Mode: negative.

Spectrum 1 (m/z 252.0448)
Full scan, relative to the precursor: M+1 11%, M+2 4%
vs (above 50% of base peak): 63.962 / 157.015 / 156.012 [C6H6NO2S- loss of C4H4N2O]
s (15-50%): 92.050 [C6H6N-] / 93.053
m (4-15%): 64.961
w (below 4%): 209.154 / 115.076 / 158.008 / 107.049 / 109.048 / 156.847
Annotation: Likely formula C10H11N3O3S ([M-H]-, ion C10H10N3O3S-). Likely class: Benzene and substituted derivatives. RT 1.2 min. CE 35.

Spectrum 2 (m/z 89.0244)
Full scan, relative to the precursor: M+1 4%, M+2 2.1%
vs (above 50% of base peak): 43.019 [C2H3O- loss of CH2O2]
s (15-50%): 89.024 [C3H5O3- precursor] / 41.003 [C2HO- loss of CH4O2]
w (below 4%): 71.013
Annotation: The ion is C3H5O3-. RT 1.2 min. CE 35.

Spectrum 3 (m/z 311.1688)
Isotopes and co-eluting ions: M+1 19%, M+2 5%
vs (above 50% of base peak): 183.011 [C8H7O3S-] / 311.168 [C17H27O3S- precursor]
s (15-50%): 184.019 [C8H8O3S-•]
m (4-15%): 79.957 / 197.027 [C9H9O3S-]
w (below 4%): 119.050 / 170.004 / 198.035
Annotation: Likely formula C17H28O3S ([M-H]-, ion C17H27O3S-). Likely class: Benzene and substituted derivatives. RT 1.2 min. CE 35.
Candidates for C17H28O3S [M-H]-, with the chance of each: 4-undecan-3-ylbenzenesulfonic acid, CCCCCCCCC(CC)c1ccc(S(=O)(=O)O)cc1 (0.13); 4-undecan-6-ylbenzenesulfonic acid, CCCCCC(CCCCC)c1ccc(S(=O)(=O)O)cc1 (0.11); C11-LAS, CCCCCCC(CCCC)c1ccc(S(=O)(=O)O)cc1 (0.07); 4-undecan-2-ylbenzenesulfonic acid, CCCCCCCCCC(C)c1ccc(S(=O)(=O)O)cc1 (0.07); something else (0.62)

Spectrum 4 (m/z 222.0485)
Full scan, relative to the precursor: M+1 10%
vs (above 50% of base peak): 108.020 [C4H2N3O-] / 93.014 / 65.014 [C3HN2-] / 113.020 [C6H3F2-]
s (15-50%): 65.998 [C3NO-] / 119.030 [C8H4F-] / 202.041 [C10H5FN3O- loss of HF] / 68.025 / 120.025 [C7H3FN-] / 222.048 [C10H6F2N3O- precursor]
m (4-15%): 80.025 [C3H2N3-] / 150.036 [C8H5FNO- loss of C2HFN2] / 59.014 / 159.035 [C9H4FN2- loss of CH2FNO]
Annotation: Likely formula C10H7F2N3O ([M-H]-, ion C10H6F2N3O-). RT 1.2 min. CE 35.
Candidates for C10H7F2N3O [M-H]-, with the chance of each: 1-(2,4-difluorophenyl)-2-(1,2,4-triazol-1-yl)ethanone, O=C(Cn1cncn1)c1ccc(F)cc1F (0.23); something else (0.77)

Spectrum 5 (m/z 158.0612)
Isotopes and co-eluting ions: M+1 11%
vs (above 50% of base peak): 130.066 [C9H8N- loss of CO] / 128.050 [C9H6N- loss of CH2O] / 116.928 / 158.060 [C10H8NO- precursor]
s (15-50%): 99.925 / 61.988
m (4-15%): 84.938 / 114.949 / 57.975 / 59.013 / 146.061 / 41.998 [CNO-] / 129.058
w (below 4%): 40.019
Annotation: The ion is C10H8NO-. Likely class: Indoles and derivatives. RT 1.2 min. CE 35.

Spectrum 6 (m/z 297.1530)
vs (above 50% of base peak): 183.011 [C8H7O3S-] / 297.152 [C16H25O3S- precursor]
s (15-50%): 184.019 [C8H8O3S-•] / 135.064
m (4-15%): 134.061 / 59.013 [C2H3O2-] / 201.021 / 148.076 / 200.018 / 79.957 / 82.029
w (below 4%): 78.959 / 170.004 / 149.072
Annotation: Likely formula C16H26O3S ([M-H]-, ion C16H25O3S-). Likely class: Benzene and substituted derivatives. RT 1.2 min. CE 35.
Candidates for C16H26O3S [M-H]-, with the chance of each: 4-decylbenzenesulfonic acid, CCCCCCCCCCc1ccc(S(=O)(=O)O)cc1 (0.38); something else (0.62)

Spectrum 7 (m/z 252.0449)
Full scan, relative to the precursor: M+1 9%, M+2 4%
vs (above 50% of base peak): 156.012 [C6H6NO2S- loss of C4H4N2O] / 63.962
s (15-50%): 92.050 [C6H6N-]
w (below 4%): 108.045
Annotation: Likely formula C10H11N3O3S ([M-H]-, ion C10H10N3O3S-). Likely class: Benzene and substituted derivatives. RT 1.2 min. CE 35.

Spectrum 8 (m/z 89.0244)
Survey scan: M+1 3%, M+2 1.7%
vs (above 50% of base peak): 43.018 [C2H3O- loss of CH2O2] / 89.024 [C3H5O3- precursor]
s (15-50%): 41.003 [C2HO- loss of CH4O2]
w (below 4%): 71.014
Annotation: The ion is C3H5O3-. RT 1.2 min. CE 35.

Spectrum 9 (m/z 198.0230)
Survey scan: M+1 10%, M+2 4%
vs (above 50% of base peak): 134.060 [C8H8NO- loss of O2S]
s (15-50%): 92.050 [C6H6N-] / 59.013 [C2H3O2-]
m (4-15%): 41.003 [C2HO-] / 63.962 / 198.022 [C8H8NO3S- precursor] / 61.988 / 41.998 [CNO-] / 60.017
w (below 4%): 150.056 / 153.066
Annotation: The ion is C8H8NO3S-. Likely class: Benzene and substituted derivatives. RT 1.3 min. CE 35.

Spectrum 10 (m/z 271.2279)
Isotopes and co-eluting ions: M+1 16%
vs (above 50% of base peak): 271.227 [C16H31O3- precursor]
s (15-50%): 225.221 [C15H29O- loss of CH2O2]
m (4-15%): 59.013 [C2H3O2-] / 96.960 / 127.112 [C8H15O-] / 61.988 / 182.882
w (below 4%): 57.034 [C3H5O-] / 208.049 / 185.960
Annotation: The ion is C16H31O3-. Likely class: Fatty Acyls. RT 1.3 min. CE 35.

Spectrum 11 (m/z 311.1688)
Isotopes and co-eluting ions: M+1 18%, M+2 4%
vs (above 50% of base peak): 183.012 [C8H7O3S-] / 184.015
s (15-50%): 91.022 [C3H7OS-] / 185.023
m (4-15%): 59.013 [C2H3O2-] / 79.957 / 61.988 / 197.027 [C9H9O3S-] / 74.990 [C2H3OS-] / 198.032 / 185.008 / 199.038 / 124.876 / 134.061
Annotation: Likely formula C17H28O3S ([M-H]-, ion C17H27O3S-). Likely class: Benzene and substituted derivatives. RT 1.3 min. CE 35.
Candidates for C17H28O3S [M-H]-, with the chance of each: 4-undecan-3-ylbenzenesulfonic acid, CCCCCCCCC(CC)c1ccc(S(=O)(=O)O)cc1 (0.08); 4-undecylbenzenesulfonic acid, CCCCCCCCCCCc1ccc(S(=O)(=O)O)cc1 (0.06); C11-LAS, CCCCCCC(CCCC)c1ccc(S(=O)(=O)O)cc1 (0.04); 4-undecan-2-ylbenzenesulfonic acid, CCCCCCCCCC(C)c1ccc(S(=O)(=O)O)cc1 (0.04); 4-undecan-4-ylbenzenesulfonic acid, CCCCCCCC(CCC)c1ccc(S(=O)(=O)O)cc1 (in silico) (0.03); something else (0.75)

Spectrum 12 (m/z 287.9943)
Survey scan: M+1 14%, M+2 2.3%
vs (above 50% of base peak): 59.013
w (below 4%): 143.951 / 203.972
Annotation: No confident match or formula. RT 1.3 min. CE 35.

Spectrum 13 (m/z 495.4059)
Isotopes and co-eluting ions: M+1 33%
vs (above 50% of base peak): 495.404 [C30H55O5- precursor] / 215.164 [C12H23O3-]
s (15-50%): 297.243 [C18H33O3-] / 279.232 [C18H31O2-] / 197.154 [C12H21O2-] / 169.159 [C11H21O-] / 179.143 [C12H19O-]
m (4-15%): 477.394 [C30H53O4- loss of H2O] / 213.149 [C12H21O3-] / 157.086 [C8H13O3-] / 171.102 [C9H15O3-] / 433.404 [C29H53O2- loss of CH2O3] / 61.988
w (below 4%): 84.021
Annotation: The ion is C30H55O5-. RT 1.3 min. CE 35.

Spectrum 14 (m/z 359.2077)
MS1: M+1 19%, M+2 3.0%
vs (above 50% of base peak): 143.107 [C8H15O2-] / 111.008 [C5H3O3-]
s (15-50%): 213.112 [C11H17O4-] / 61.988 / 239.092 / 112.988 [C4HO4-] / 65.003 [C4HO-] / 215.092 [C10H15O5-] / 185.118 [C10H17O3-] / 167.107 [C10H15O2-]
m (4-15%): 136.987 / 83.013 [C4H3O2-] / 195.102 [C11H15O3-] / 99.081 [C6H11O-]
Annotation: The ion is C18H31O7-. Likely class: Carboxylic acids and derivatives. RT 1.3 min. CE 35.

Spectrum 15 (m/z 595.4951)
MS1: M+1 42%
vs (above 50% of base peak): 595.493 [C36H67O6- precursor] / 279.232 [C18H31O2-] / 315.253 [C18H35O4-]
s (15-50%): 297.243 [C18H33O3-] / 313.238 [C18H33O4-] / 281.247 [C18H33O2-]
m (4-15%): 577.482 [C36H65O5- loss of H2O] / 295.227 [C18H31O3-] / 171.102 [C9H15O3-] / 141.128 [C9H17O-]
w (below 4%): 559.470 [C36H63O4- loss of 2 H2O] / 155.107 [C9H15O2-] / 127.112 [C8H15O-] / 125.097 [C8H13O-]
Annotation: The ion is C36H67O6-. Likely class: Fatty Acyls. RT 1.3 min. CE 35.

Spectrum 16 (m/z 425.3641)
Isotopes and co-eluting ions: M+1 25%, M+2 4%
vs (above 50% of base peak): 425.362 [C26H49O4- precursor] / 363.362 [C25H47O- loss of CH2O3]
s (15-50%): 407.352 [C26H47O3- loss of H2O] / 96.960
m (4-15%): 61.988 / 100.933 / 223.051 / 222.048
w (below 4%): 59.013 [C2H3O2-] / 408.355 / 364.365 / 83.050 / 198.022 / 57.034
Annotation: The ion is C26H49O4-. RT 1.3 min. CE 35.

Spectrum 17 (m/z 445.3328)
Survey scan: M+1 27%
vs (above 50% of base peak): 445.331 [C28H45O4- precursor]
s (15-50%): 401.341 [C27H45O2- loss of CO2]
m (4-15%): 427.321 [C28H43O3- loss of H2O] / 59.013 [C2H3O2-] / 223.170 [C14H23O2-] / 383.331 [C27H43O- loss of CH2O3] / 83.050 [C5H7O-] / 205.159 [C14H21O-]
w (below 4%): 222.162 [C14H22O2-•] / 97.065 [C6H9O-] / 71.013 [C3H3O2-] / 402.345 / 109.065 [C7H9O-] / 177.164 [C13H21-]
Annotation: The ion is C28H45O4-. RT 1.3 min. CE 35.

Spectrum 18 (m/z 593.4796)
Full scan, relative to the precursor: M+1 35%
vs (above 50% of base peak): 593.477 [C36H65O6- precursor]
s (15-50%): 315.253 [C18H35O4-] / 297.243 [C18H33O3-]
m (4-15%): 575.467 [C36H63O5- loss of H2O] / 277.216 [C18H29O2-] / 171.102 [C9H15O3-] / 371.331 [C26H43O-] / 279.232 [C18H31O2-] / 295.227 [C18H31O3-] / 201.112 [C10H17O4-] / 557.456 [C36H61O4- loss of 2 H2O] / 313.238 [C18H33O4-] / 141.128 [C9H17O-]
w (below 4%): 281.247 [C18H33O2-]
Annotation: Likely formula C36H66O6 ([M-H]-, ion C36H65O6-). Likely class: Fatty Acyls. RT 1.3 min. CE 35.

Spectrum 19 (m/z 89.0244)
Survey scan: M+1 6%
vs (above 50% of base peak): 43.018 [C2H3O- loss of CH2O2]
s (15-50%): 89.024 [C3H5O3- precursor] / 41.003 [C2HO- loss of CH4O2]
Annotation: The ion is C3H5O3-. RT 1.3 min. CE 35.

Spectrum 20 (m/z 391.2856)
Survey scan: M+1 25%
vs (above 50% of base peak): 391.284 [C24H39O4- precursor]
s (15-50%): 347.294 [C23H39O2- loss of CO2] / 59.013 [C2H3O2-]
w (below 4%): 329.284 [C23H37O- loss of CH2O3] / 223.169 [C14H23O2-] / 83.050 [C5H7O-] / 167.107 [C10H15O2-] / 373.273 [C24H37O3- loss of H2O] / 61.988 / 275.237 [C19H31O-] / 109.065 [C7H9O-] / 96.960 / 348.299 / 79.957
Annotation: The ion is C24H39O4-. Likely class: Fatty Acyls. RT 1.3 min. CE 35.

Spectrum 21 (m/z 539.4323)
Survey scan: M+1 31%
vs (above 50% of base peak): 315.253 [C18H35O4-]
s (15-50%): 539.430 [C32H59O6- precursor] / 297.243 [C18H33O3-]
m (4-15%): 223.170 [C14H23O2-] / 313.238 [C18H33O4-] / 179.180 [C13H23-]
w (below 4%): 141.128 / 279.232 / 316.257 / 171.102 / 127.112
Annotation: Likely formula C32H60O6 ([M-H]-, ion C32H59O6-). RT 1.3 min. CE 35.

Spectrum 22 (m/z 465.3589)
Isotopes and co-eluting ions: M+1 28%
vs (above 50% of base peak): 465.357 [C28H49O5- precursor]
s (15-50%): 447.347 [C28H47O4- loss of H2O] / 421.368 [C27H49O3- loss of CO2] / 405.337 [C26H45O3- loss of C2H4O2]
m (4-15%): 59.013 [C2H3O2-] / 279.232 [C18H31O2-] / 349.274 [C22H37O3-] / 267.195 [C16H27O3-] / 295.227 [C18H31O3-] / 403.357 [C27H47O2- loss of CH2O3] / 167.107 [C10H15O2-] / 297.243 [C18H33O3-] / 309.243 [C19H33O3-] / 113.097 [C7H13O-]
Annotation: The ion is C28H49O5-. RT 1.3 min. CE 35.

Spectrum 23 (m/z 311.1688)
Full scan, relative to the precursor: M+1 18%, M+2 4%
vs (above 50% of base peak): 183.011 [C8H7O3S-] / 311.168 [C17H27O3S- precursor]
s (15-50%): 184.019 [C8H8O3S-•]
m (4-15%): 197.027 [C9H9O3S-] / 79.957
w (below 4%): 170.004 / 119.050 / 198.035
Annotation: Likely formula C17H28O3S ([M-H]-, ion C17H27O3S-). Likely class: Benzene and substituted derivatives. RT 1.4 min. CE 35.
Candidates for C17H28O3S [M-H]-, with the chance of each: 4-undecan-3-ylbenzenesulfonic acid, CCCCCCCCC(CC)c1ccc(S(=O)(=O)O)cc1 (0.13); 4-undecan-6-ylbenzenesulfonic acid, CCCCCC(CCCCC)c1ccc(S(=O)(=O)O)cc1 (0.11); C11-LAS, CCCCCCC(CCCC)c1ccc(S(=O)(=O)O)cc1 (0.07); 4-undecan-2-ylbenzenesulfonic acid, CCCCCCCCCC(C)c1ccc(S(=O)(=O)O)cc1 (0.07); something else (0.62)

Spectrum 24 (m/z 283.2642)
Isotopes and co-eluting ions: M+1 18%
vs (above 50% of base peak): 283.264 [C18H35O2- precursor]
m (4-15%): 59.013 [C2H3O2-]
w (below 4%): 61.988 / 80.965 / 268.056 / 226.075 / 87.990 / 144.858 / 59.927 / 208.948
Annotation: The ion is C18H35O2-. RT 1.4 min. CE 35.

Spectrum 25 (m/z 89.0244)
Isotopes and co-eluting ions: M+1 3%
vs (above 50% of base peak): 43.019 [C2H3O- loss of CH2O2] / 89.024 [C3H5O3- precursor]
s (15-50%): 41.003 [C2HO- loss of CH4O2]
Annotation: The ion is C3H5O3-. RT 1.4 min. CE 35.

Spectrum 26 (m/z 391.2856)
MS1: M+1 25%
vs (above 50% of base peak): 391.285 [C24H39O4- precursor]
m (4-15%): 59.013 [C2H3O2-]
w (below 4%): 61.988 / 347.295 [C23H39O2- loss of CO2] / 329.284 [C23H37O- loss of CH2O3] / 373.274 / 96.960 / 345.279 [C23H37O2- loss of CH2O2] / 169.123 [C10H17O2-] / 215.164 [C12H23O3-] / 223.170 [C14H23O2-] / 71.013 [C3H3O2-]
Annotation: The ion is C24H39O4-. Likely class: Steroids and steroid derivatives. RT 1.4 min. CE 35.

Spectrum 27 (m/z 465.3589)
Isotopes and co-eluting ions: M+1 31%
vs (above 50% of base peak): 465.357 [C28H49O5- precursor]
s (15-50%): 279.232 [C18H31O2-] / 421.368 [C27H49O3- loss of CO2]
m (4-15%): 447.346 [C28H47O4- loss of H2O] / 167.107 [C10H15O2-] / 403.357 [C27H47O2- loss of CH2O3] / 59.013 [C2H3O2-] / 307.263 [C20H35O2-] / 197.118 [C11H17O3-] / 181.123 [C11H17O2-] / 385.346 [C27H45O- loss of CH4O4] / 61.988 / 293.248 [C19H33O2-] / 297.243 [C18H33O3-]
Annotation: The ion is C28H49O5-. RT 1.4 min. CE 35.

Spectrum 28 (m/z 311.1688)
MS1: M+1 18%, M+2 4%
vs (above 50% of base peak): 183.011 [C8H7O3S-] / 311.168 [C17H27O3S- precursor]
s (15-50%): 184.019 [C8H8O3S-•]
m (4-15%): 249.222 / 293.211 / 197.027 [C9H9O3S-] / 79.957
w (below 4%): 267.232 / 135.064 / 223.170 / 87.045 / 119.050 / 198.035 / 134.061
Annotation: Likely formula C17H28O3S ([M-H]-, ion C17H27O3S-). Likely class: Benzene and substituted derivatives. RT 1.4 min. CE 35.
Candidates for C17H28O3S [M-H]-, with the chance of each: 4-undecan-3-ylbenzenesulfonic acid, CCCCCCCCC(CC)c1ccc(S(=O)(=O)O)cc1 (0.13); 4-undecan-6-ylbenzenesulfonic acid, CCCCCC(CCCCC)c1ccc(S(=O)(=O)O)cc1 (0.11); C11-LAS, CCCCCCC(CCCC)c1ccc(S(=O)(=O)O)cc1 (0.07); 4-undecan-2-ylbenzenesulfonic acid, CCCCCCCCCC(C)c1ccc(S(=O)(=O)O)cc1 (0.07); something else (0.62)

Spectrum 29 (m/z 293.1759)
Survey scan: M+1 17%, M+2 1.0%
vs (above 50% of base peak): 221.154 [C14H21O2- loss of C3H4O2] / 134.061 / 236.105 [C13H16O4-•]
s (15-50%): 220.146 [C14H20O2-•] / 198.022 / 193.159 [C13H21O-] / 61.988 / 71.013 [C3H3O2-] / 192.115 [C12H16O2-•] / 136.089 [C9H12O-•] / 96.960
m (4-15%): 177.091 [C11H13O2-] / 92.050 / 293.175 [C17H25O4- precursor]
Annotation: The ion is C17H25O4-. Likely class: Prenol lipids. RT 1.4 min. CE 35.

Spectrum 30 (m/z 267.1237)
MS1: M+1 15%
vs (above 50% of base peak): 223.133 [C13H19O3- loss of CO2] / 179.143 [C12H19O- loss of C2O4] / 59.013 [C2H3O2-] / 61.988
s (15-50%): 129.055 [C6H9O3-]
m (4-15%): 107.050 [C7H7O-] / 96.960 / 177.128 [C12H17O- loss of C2H2O4] / 97.066 [C6H9O-] / 163.112 [C11H15O-] / 267.124 [C14H19O5- precursor] / 156.012 / 98.956
w (below 4%): 68.995
Annotation: The ion is C14H19O5-. RT 1.5 min. CE 35.

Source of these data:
Source: Homo sapiens
MS platform: Thermo Orbitrap Fusion Lumos Tribrid
Study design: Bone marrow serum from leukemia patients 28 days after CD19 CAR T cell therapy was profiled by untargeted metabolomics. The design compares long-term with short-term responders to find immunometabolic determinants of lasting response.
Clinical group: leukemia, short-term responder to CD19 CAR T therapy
Treatment: CD19 CAR T cell therapy
Time: day 28 after CAR T infusion
Method: HILIC negative
Material: bone marrow serum
Project: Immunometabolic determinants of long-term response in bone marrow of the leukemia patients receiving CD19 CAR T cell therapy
